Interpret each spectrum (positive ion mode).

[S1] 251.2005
67.0546:496[C5H7+ (C11H20O2 lost)] 81.0700:796[C6H9+ (C10H18O2 lost)] 93.0699:260[C7H9+ (C9H18O2 lost)] 95.0855:999[C7H11+ (C9H16O2 lost)] 107.0855:221[C8H11+ (C8H16O2 lost)] 109.1011:496[C8H13+ (C8H14O2 lost)] 121.1011:338 133.1011:223 135.1167:231 251.2007:506[C16H27O2+ precursor]
ID: Ion formula C16H27O2+; adduct and structure open. Class: Fatty Acyls. Eluted at 4.3 min.

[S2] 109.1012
55.0547:84[C4H7+ (C4H6 lost)] 67.0545:999[C5H7+ (C3H6 lost)] 69.0701:44[C5H9+ (C3H4 lost)] 79.0544:55[C6H7+ (C2H6 lost)] 81.0700:328[C6H9+ (C2H4 lost)] 107.0854:42 109.1011:879[C8H13+ precursor]
ID: Ion formula C8H13+; adduct and structure open. Eluted at 3.9 min.

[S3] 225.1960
61.0401:55 83.0856:75[C6H11+ from *C1CCCCC1] 100.1120:502[C6H14N+ from *NC1CCCCC1] 143.1178:101[C7H15N2O+ from *NC(=O)NC1CCCCC1] 225.1960:999[C13H25N2O+ precursor]
ID: Dicyclohexylurea, O=C(NC1CCCCC1)NC1CCCCC1; C13H24N2O, [M+H]+. No standard was run. Eluted at 4.9 min.
Chance of each structure for C13H24N2O [M+H]+: Dicyclohexylurea, O=C(NC1CCCCC1)NC1CCCCC1, p=0.99; none of these, p=0.01

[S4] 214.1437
60.0812:22[C3H10N+ (C8H10O3 lost)] 85.1013:46[C6H13+ (C5H7NO3 lost)] 111.0552:29 113.0960:65[C7H13O+ (C4H7NO2 lost)] 118.0861:20[C5H12NO2+ (C6H8O lost)] 138.1276:105[C9H16N+ (C2H4O3 lost)] 152.1182:26 168.1382:470[C10H18NO+ (CH2O2 lost)] 170.1286:43 214.1436:999[C11H20NO3+ precursor]
ID: Ion formula C11H20NO3+; adduct and structure open. Eluted at 4.3 min.

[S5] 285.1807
57.0703:58[C4H9+] 74.0603:145[C3H8NO+] 84.0445:45[C4H6NO+] 130.0498:61[C5H8NO3+ (C9H17NO lost)] 131.0451:49[C4H7N2O3+ (C10H18O lost)] 142.0498:88[C6H8NO3+ (C8H17NO lost)] 159.0764:285[C6H11N2O3+ (C8H14O lost)] 182.1538:134[C11H20NO+ (C3H5NO3 lost)] 239.1752:64[C13H23N2O2+ (CH2O2 lost)] 285.1807:999[C14H25N2O4+ precursor]
ID: Ion formula C14H25N2O4+; adduct and structure open. Eluted at 4.5 min.

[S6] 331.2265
81.0700:516[C6H9+] 95.0855:415[C7H11+] 105.0698:418[C8H9+] 107.0854:452[C8H11+] 111.0804:428[C7H11O+] 119.0854:425[C9H11+] 121.1010:378 147.1167:405[C11H15+ (C10H16O3 lost)] 165.1273:404[C11H17O+ (C10H14O2 lost)] 331.2266:999[C21H31O3+ precursor]
ID: Ion C21H31O3+, likely [M+H]+ of C21H30O3; structure open. Eluted at 4.3 min.

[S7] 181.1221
81.0699:27[C6H9+ (C5H8O2 lost)] 93.0698:44[C7H9+ (C4H8O2 lost)] 95.0854:74[C7H11+ (C4H6O2 lost)] 107.0854:119[C8H11+ (C3H6O2 lost)] 121.1010:74 135.1166:254 139.0751:48[C8H11O2+ (C3H6 lost)] 145.1010:57[C11H13+ (2 H2O lost)] 163.1115:202[C11H15O+ (H2O lost)] 181.1220:999[C11H17O2+ precursor]
ID: Level 2: Dihydroactinidiolide | C11H16O2 | [M+H]+ | CC1(C)CCCC2(C)OC(=O)C=C12 No standard was run, so an isomer is possible. Eluted at 4.4 min.

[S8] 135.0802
55.0183:45[C3H3O+ (C6H8 lost)] 79.0543:85[C6H7+ (C3H4O lost)] 91.0541:44[C7H7+ (C2H4O lost)] 93.0698:60[C7H9+ (C2H2O lost)] 105.0698:33[C8H9+ (CH2O lost)] 107.0854:112[C8H11+ (CO lost)] 115.0541:33 117.0697:158[C9H9+ (H2O lost)] 133.0648:15 135.0802:999[C9H11O+ precursor]
ID: Ion formula C9H11O+; adduct and structure open. Eluted at 5.0 min.

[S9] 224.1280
83.0856:78[C6H11+ (C6H7NO3 lost)] 93.0698:45[C7H9+ (C5H9NO3 lost)] 108.0442:80[C6H6NO+ (C6H12O2 lost)] 121.1010:107 149.0960:79[C10H13O+ (C2H5NO2 lost)] 150.1276:63[C10H16N+ (C2H2O3 lost)] 154.0497:165[C7H8NO3+ (C5H10 lost)] 178.1225:999[C11H16NO+ (CH2O2 lost)] 196.1329:58[C11H18NO2+ (CO lost)] 224.1279:689[C12H18NO3+ precursor]
ID: Ion formula C12H18NO3+; adduct and structure open. Eluted at 4.1 min.

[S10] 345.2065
81.0700:771[C6H9+] 93.0699:999[C7H9+] 95.0855:798[C7H11+] 105.0698:660[C8H9+] 107.0855:946[C8H11+] 119.0855:734[C9H11+] 133.1011:865 179.1066:711[C11H15O2+ (C10H14O2 lost)] 226.2164:665 327.2319:831
ID: Ion formula C21H29O4+; adduct and structure open. Eluted at 5.0 min.

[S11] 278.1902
84.0808:101[C5H10N+ (C15H14 lost)] 91.0542:391[C7H7+ benzyl/tropylium] 105.0698:307[C8H9+ (C12H15N lost)] 117.0698:287[C9H9+ (C11H15N lost)] 155.0854:94[C12H11+ (C8H13N lost)] 191.0853:156[C15H11+ (C5H13N lost)] 205.1011:67[C16H13+ from *C=C1c2ccccc2CCc2ccccc21] 218.1090:80[C17H14+•] 233.1324:436[C18H17+ (C2H7N lost)] 278.1901:999[C20H24N+ precursor]
ID: [M+H]+, C20H23N, c12ccccc1CCc1ccccc1C2=CCCN(C)C, Amitriptyline [level 2]. Eluted at 5.0 min.

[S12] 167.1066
79.0544:434[C6H7+ (C4H8O2 lost)] 81.0700:445[C6H9+ (C4H6O2 lost)] 93.0699:907[C7H9+ (C3H6O2 lost)] 97.0284:646[C5H5O2+ (C5H10 lost)] 111.0440:689[C6H7O2+ (C4H8 lost)] 121.0648:487[C8H9O+ (C2H6O lost)] 121.1011:889 131.0854:817[C10H11+ (2 H2O lost)] 149.0961:999[C10H13O+ (H2O lost)] 167.1066:942[C10H15O2+ precursor]
ID: Ion formula C10H15O2+; adduct and structure open. Eluted at 4.4 min.

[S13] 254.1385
96.0443:96[C5H6NO+ (C8H14O3 lost)] 98.0599:137[C5H8NO+ (C8H12O3 lost)] 110.0600:374[C6H8NO+ (C7H12O3 lost)] 166.1225:121[C10H16NO+ (C3H4O3 lost)] 180.1381:487[C11H18NO+ (C2H2O3 lost)] 190.1225:101[C12H16NO+ (CH2O2 + H2O lost)] 208.1331:999[C12H18NO2+ (CH2O2 lost)] 226.1436:140[C12H20NO3+ (CO lost)] 236.1278:126[C13H18NO3+ (H2O lost)] 254.1384:384[C13H20NO4+ precursor]
ID: Ion formula C13H20NO4+; adduct and structure open. Eluted at 4.5 min.

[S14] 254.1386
96.0443:104[C5H6NO+ (C8H14O3 lost)] 98.0600:125[C5H8NO+ (C8H12O3 lost)] 110.0600:358[C6H8NO+ (C7H12O3 lost)] 166.1227:122[C10H16NO+ (C3H4O3 lost)] 180.1381:417[C11H18NO+ (C2H2O3 lost)] 190.1225:91[C12H16NO+ (CH2O2 + H2O lost)] 208.1331:999[C12H18NO2+ (CH2O2 lost)] 226.1437:132[C12H20NO3+ (CO lost)] 236.1278:103[C13H18NO3+ (H2O lost)] 254.1385:377[C13H20NO4+ precursor]
ID: Ion formula C13H20NO4+; adduct and structure open. Eluted at 3.9 min.

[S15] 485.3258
95.0854:594[C7H11+] 107.0854:632[C8H11+] 119.0854:999[C9H11+] 145.1009:606[C11H13+] 159.1167:656[C12H15+] 187.1479:980[C14H19+] 199.1478:899[C15H19+] 201.1635:614[C15H21+] 203.1428:751[C14H19O+] 485.3262:805[C30H45O5+ precursor]
ID: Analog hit: Asiatic Acid | CC1CCC2(C(=O)O)CCC3(C)C(=CCC4C5(C)CC(O)C(O)C(C)(CO)C5CCC43C)C2C1C | [M+H-H2O]+ | delta +13.9793 | +O -H2. That gives C30H45O5+. The scaffold is a hypothesis. Eluted at 4.3 min.

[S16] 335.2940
67.0546:635[C5H7+] 69.0702:124[C5H9+] 81.0700:999[C6H9+] 83.0856:123[C6H11+] 95.0855:946[C7H11+] 97.1011:113[C7H13+] 109.1011:621[C8H13+] 123.1167:400 137.1324:141[C10H17+ (C12H22O2 lost)] 335.2944:435[C22H39O2+ precursor]
ID: Ion formula C22H39O2+; adduct and structure open. Eluted at 5.1 min.

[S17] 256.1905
57.0703:75[C4H9+ (C10H17NO3 lost)] 85.0284:41[C4H5O2+ (C10H21NO lost)] 102.0550:58[C4H8NO2+ (C10H18O lost)] 109.1010:16[C8H13+ (C6H13NO3 lost)] 127.1117:44[C8H15O+ (C6H11NO2 lost)] 152.1432:61[C10H18N+ (C4H8O3 lost)] 182.1539:237[C11H20NO+ (C3H6O2 lost)] 210.1844:15[C13H24NO+ (CH2O2 lost)] 228.1594:299[C12H22NO3+ (C2H4 lost)] 256.1906:999[C14H26NO3+ precursor]
ID: Ion formula C14H26NO3+; adduct and structure open. Eluted at 5.1 min.

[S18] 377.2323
81.0700:342[C6H9+] 93.0699:303[C7H9+] 95.0854:248[C7H11+] 105.0698:298[C8H9+] 107.0854:312[C8H11+] 111.0440:999[C6H7O2+] 119.0855:264[C9H11+] 126.0218:269 133.1012:408 149.0959:256[C10H13O+]
ID: Ion formula C22H33O5+; adduct and structure open. Eluted at 4.2 min.

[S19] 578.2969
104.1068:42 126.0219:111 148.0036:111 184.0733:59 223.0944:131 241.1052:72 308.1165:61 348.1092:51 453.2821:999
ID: Unassigned. Eluted at 4.4 min.

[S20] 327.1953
121.0647:436[C8H9O+] 126.0218:277 133.1010:221 135.0802:999[C9H11O+ (C12H16O2 lost)] 149.0959:430[C10H13O+ (C11H14O2 lost)] 161.0959:765[C11H13O+ (C10H14O2 lost)] 175.1115:218[C12H15O+ (C9H12O2 lost)] 201.1271:581[C14H17O+ (C7H10O2 lost)] 309.1845:224[C21H25O2+ (H2O lost)] 327.1950:795[C21H27O3+ precursor]
ID: Ion formula C21H27O3+; adduct and structure open. Eluted at 5.0 min.

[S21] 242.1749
57.0703:55[C4H9+ (C9H15NO3 lost)] 85.0285:27[C4H5O2+ (C9H19NO lost)] 88.0393:25[C3H6NO2+ (C10H18O lost)] 116.0704:16[C5H10NO2+ (C8H14O lost)] 127.1117:33[C8H15O+ (C5H9NO2 lost)] 152.1434:32[C10H18N+ (C3H6O3 lost)] 166.1588:36[C11H20N+ (C2H4O3 lost)] 182.1538:100[C11H20NO+ (C2H4O2 lost)] 196.1694:138[C12H22NO+ (CH2O2 lost)] 242.1749:999[C13H24NO3+ precursor]
ID: Ion formula C13H24NO3+; adduct and structure open. Eluted at 4.9 min.

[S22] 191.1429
107.0854:83[C8H11+ (C5H8O lost)] 109.0647:103[C7H9O+ (C6H10 lost)] 109.1011:532[C8H13+ (C5H6O lost)] 121.1010:71 131.0854:223[C10H11+ (C3H8O lost)] 133.1010:87 135.0803:594[C9H11O+ (C4H8 lost)] 149.0960:92[C10H13O+ (C3H6 lost)] 173.1323:375[C13H17+ (H2O lost)] 191.1428:999[C13H19O+ precursor]
ID: Ion formula C13H19O+; adduct and structure open. Eluted at 3.8 min.

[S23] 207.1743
67.0545:165[C5H7+ (C9H16O lost)] 81.0700:270[C6H9+ (C8H14O lost)] 95.0854:281[C7H11+ (C7H12O lost)] 107.0854:217[C8H11+ (C6H12O lost)] 109.1011:274[C8H13+ (C6H10O lost)] 119.0854:214[C9H11+ (C5H12O lost)] 133.1010:326 147.1167:193[C11H15+ (C3H8O lost)] 189.1635:786[C14H21+ (H2O lost)] 207.1741:999[C14H23O+ precursor]
ID: Ion formula C14H23O+; adduct and structure open. Eluted at 4.1 min.

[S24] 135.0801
55.0183:41[C3H3O+ (C6H8 lost)] 79.0543:81[C6H7+ (C3H4O lost)] 91.0541:41[C7H7+ (C2H4O lost)] 93.0698:59[C7H9+ (C2H2O lost)] 105.0698:33[C8H9+ (CH2O lost)] 107.0854:119[C8H11+ (CO lost)] 115.0541:34 117.0697:160[C9H9+ (H2O lost)] 133.0647:16 135.0802:999[C9H11O+ precursor]
ID: Ion formula C9H11O+; adduct and structure open. Eluted at 4.7 min.

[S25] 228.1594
56.0499:42[C3H6N+ (C9H16O3 lost)] 57.0703:999[C4H9+ (C8H13NO3 lost)] 67.0546:59[C5H7+ (C7H15NO3 lost)] 74.0602:270[C3H8NO+ (C9H14O2 lost)] 102.0549:673[C4H8NO2+ (C8H14O lost)] 109.1012:152[C8H13+ (C4H9NO3 lost)] 127.1117:511[C8H15O+ (C4H7NO2 lost)] 182.1539:131[C11H20NO+ (CH2O2 lost)] 210.1486:51[C12H20NO2+ (H2O lost)] 228.1593:341[C12H22NO3+ precursor]
ID: Ion formula C12H22NO3+; adduct and structure open. Eluted at 4.4 min.

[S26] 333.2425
81.0700:555[C6H9+] 93.0699:390[C7H9+] 95.0854:361[C7H11+] 107.0854:335[C8H11+] 109.1011:265[C8H13+] 121.1011:279 133.1012:260 135.0804:333[C9H11O+ (C12H22O2 lost)] 315.2315:512[C21H31O2+ (H2O lost)] 333.2418:999[C21H33O3+ precursor]
ID: Ion formula C21H33O3+; adduct and structure open. Eluted at 4.0 min.

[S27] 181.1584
69.0701:360[C5H9+ (C7H12O lost)] 81.0700:560[C6H9+ (C6H12O lost)] 83.0856:597[C6H11+ (C6H10O lost)] 93.0698:385[C7H9+ (C5H12O lost)] 95.0855:495[C7H11+ (C5H10O lost)] 107.0854:648[C8H11+ (C4H10O lost)] 121.1010:593 135.1167:449 163.1480:999[C12H19+ (H2O lost)] 181.1585:995[C12H21O+ precursor]
ID: Ion formula C12H21O+; adduct and structure open. Eluted at 4.7 min.

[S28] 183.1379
81.0700:499[C6H9+ (C5H10O2 lost)] 93.0699:177[C7H9+ (C4H10O2 lost)] 95.0855:345[C7H11+ (C4H8O2 lost)] 105.0698:366[C8H9+ (C3H10O2 lost)] 119.0854:160[C9H11+ (C2H8O2 lost)] 121.1011:341 123.1167:999 147.1167:190[C11H15+ (2 H2O lost)] 165.1272:268[C11H17O+ (H2O lost)] 183.1377:272[C11H19O2+ precursor]
ID: Ion formula C11H19O2+; adduct and structure open. Eluted at 3.9 min.

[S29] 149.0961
69.0338:140[C4H5O+ (C6H8 lost)] 79.0544:176[C6H7+ (C4H6O lost)] 91.0542:319[C7H7+ (C3H6O lost)] 93.0699:581[C7H9+ (C3H4O lost)] 105.0698:97[C8H9+ (C2H4O lost)] 107.0855:115[C8H11+ (C2H2O lost)] 121.0647:305[C8H9O+ (C2H4 lost)] 121.1011:329 131.0854:913[C10H11+ (H2O lost)] 149.0960:999[C10H13O+ precursor]
ID: Ion formula C10H13O+; adduct and structure open. Eluted at 4.4 min.

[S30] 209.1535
95.0853:87[C7H11+ (C6H10O2 lost)] 97.0648:132[C6H9O+ (C7H12O lost)] 107.0856:84[C8H11+ (C5H10O2 lost)] 109.0647:999[C7H9O+ (C6H12O lost)] 109.1011:91[C8H13+ (C5H8O2 lost)] 123.0802:126[C8H11O+ (C5H10O lost)] 135.0804:220[C9H11O+ (C4H10O lost)] 153.0907:119[C9H13O2+ (C4H8 lost)] 191.1429:272[C13H19O+ (H2O lost)] 209.1519:232[C13H21O2+ precursor]
ID: Ion formula C13H21O2+; adduct and structure open. Eluted at 3.9 min.

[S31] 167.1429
69.0702:447[C5H9+ (C6H10O lost)] 81.0700:397[C6H9+ (C5H10O lost)] 83.0856:423[C6H11+ (C5H8O lost)] 84.9598:272 93.0698:326[C7H9+ (C4H10O lost)] 95.0855:250[C7H11+ (C4H8O lost)] 107.0855:359[C8H11+ (C3H8O lost)] 121.1011:343 149.1324:775[C11H17+ (H2O lost)] 167.1429:999[C11H19O+ precursor]
ID: Ion formula C11H19O+; adduct and structure open. Eluted at 4.3 min.

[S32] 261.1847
81.0700:125[C6H9+ (C11H16O2 lost)] 91.0542:266[C7H7+ (C10H18O2 lost)] 105.0698:154[C8H9+ (C9H16O2 lost)] 119.0855:247[C9H11+ (C8H14O2 lost)] 131.0854:125[C10H11+ (C7H14O2 lost)] 133.1011:251 135.0803:128[C9H11O+ (C8H14O lost)] 145.1010:137[C11H13+ (C6H12O2 lost)] 147.1167:116[C11H15+ (C6H10O2 lost)] 261.1847:999[C17H25O2+ precursor]
ID: Ion formula C17H25O2+; adduct and structure open. Eluted at 4.6 min.

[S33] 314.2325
60.0812:65[C3H10N+] 69.0702:37 73.0286:31 85.0285:999[C4H5O2+] 144.1019:30 153.1273:92[C10H17O+ (C7H15NO3 lost)] 157.0495:69 171.1379:35 255.1590:173[C14H23O4+ (C3H9N lost)] 314.2320:368[C17H32NO4+ precursor]
ID: [M]+ of CAR 10:1, C17H32NO4; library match, given at the level the spectrum supports. Double-bond position and branching are not determined. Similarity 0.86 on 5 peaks. Eluted at 4.7 min.

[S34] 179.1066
95.0491:999[C6H7O+ (C5H8O lost)] 95.0854:63[C7H11+ (C4H4O2 lost)] 121.0646:44[C8H9O+ (C3H6O lost)] 133.1010:81 137.0959:157[C9H13O+ (C2H2O lost)] 151.1116:94[C10H15O+ (CO lost)] 161.0960:102[C11H13O+ (H2O lost)] 179.1064:306[C11H15O2+ precursor]
ID: Ion formula C11H15O2+; adduct and structure open. Eluted at 3.9 min.

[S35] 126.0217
84.9598:117 102.9702:35 108.0113:600[C2H6NO2S+ (H2O lost)] 108.9954:26[C2H5O3S+ (NH3 lost)] 120.9808:19 126.0219:999[C2H8NO3S+ precursor]
ID: Taurine, NCCS(=O)(=O)O or a close isomer (C2H7NO3S, [M+H]+). Eluted at 4.7 min.
Chance of each structure for C2H7NO3S [M+H]+: Taurine, NCCS(=O)(=O)O, p=0.47; none of these, p=0.53

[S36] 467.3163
107.0855:997[C8H11+] 119.0854:714[C9H11+] 145.1010:492[C11H13+] 159.1169:463[C12H15+] 161.1327:482[C12H17+] 187.1481:554[C14H19+] 199.1479:478[C15H19+] 223.0940:530 421.3097:999[C29H41O2+ (CH2O2 lost)] 467.3141:813[C30H43O4+ precursor]
ID: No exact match. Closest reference: Asiatic Acid, CC1CCC2(C(=O)O)CCC3(C)C(=CCC4C5(C)CC(O)C(O)C(C)(CO)C5CCC43C)C2C1C ([M+H-H2O]+ 471.3469), shifted by -4.0313 (-H4). Ion formula C30H43O4+. The formula is firmer than the structure. Eluted at 4.3 min.

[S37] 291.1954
79.0544:302[C6H7+] 81.0700:494[C6H9+] 97.1011:307[C7H13+ (C11H14O3 lost)] 119.0854:611[C9H11+ (C9H16O3 lost)] 125.0960:301[C8H13O+ (C10H14O2 lost)] 131.0854:320[C10H11+ (C8H16O3 lost)] 145.1010:401[C11H13+ (C7H14O3 lost)] 147.0803:555[C10H11O+ (C8H16O2 lost)] 273.1850:999[C18H25O2+ (H2O lost)] 291.1964:481[C18H27O3+ precursor]
ID: Ion formula C18H27O3+; adduct and structure open. Eluted at 5.0 min.

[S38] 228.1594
57.0703:999[C4H9+ (C8H13NO3 lost)] 58.0656:123[C3H8N+ (C9H14O3 lost)] 67.0546:68[C5H7+ (C7H15NO3 lost)] 74.0603:266[C3H8NO+ (C9H14O2 lost)] 102.0549:635[C4H8NO2+ (C8H14O lost)] 109.1011:116[C8H13+ (C4H9NO3 lost)] 127.1116:508[C8H15O+ (C4H7NO2 lost)] 152.1436:58[C10H18N+ (C2H4O3 lost)] 182.1539:193[C11H20NO+ (CH2O2 lost)] 228.1581:485[C12H22NO3+ precursor]
ID: Ion C12H22NO3+, likely [M+H]+ of C12H21NO3; structure open. Eluted at 3.8 min.
Chance of each structure: C8-homoserine lactone, CCCCCCCC(=O)NC1CCOC1=O as [M+H]+, p=0.30; N-(octanoyl)-homoserine, CCCCCCCC(=O)NC(CCO)C(=O)O as [M+H-H2O]+, p=0.04; none of these, p=0.66

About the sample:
Source given for the study: environmental samples
Acquired on: Q Exactive
This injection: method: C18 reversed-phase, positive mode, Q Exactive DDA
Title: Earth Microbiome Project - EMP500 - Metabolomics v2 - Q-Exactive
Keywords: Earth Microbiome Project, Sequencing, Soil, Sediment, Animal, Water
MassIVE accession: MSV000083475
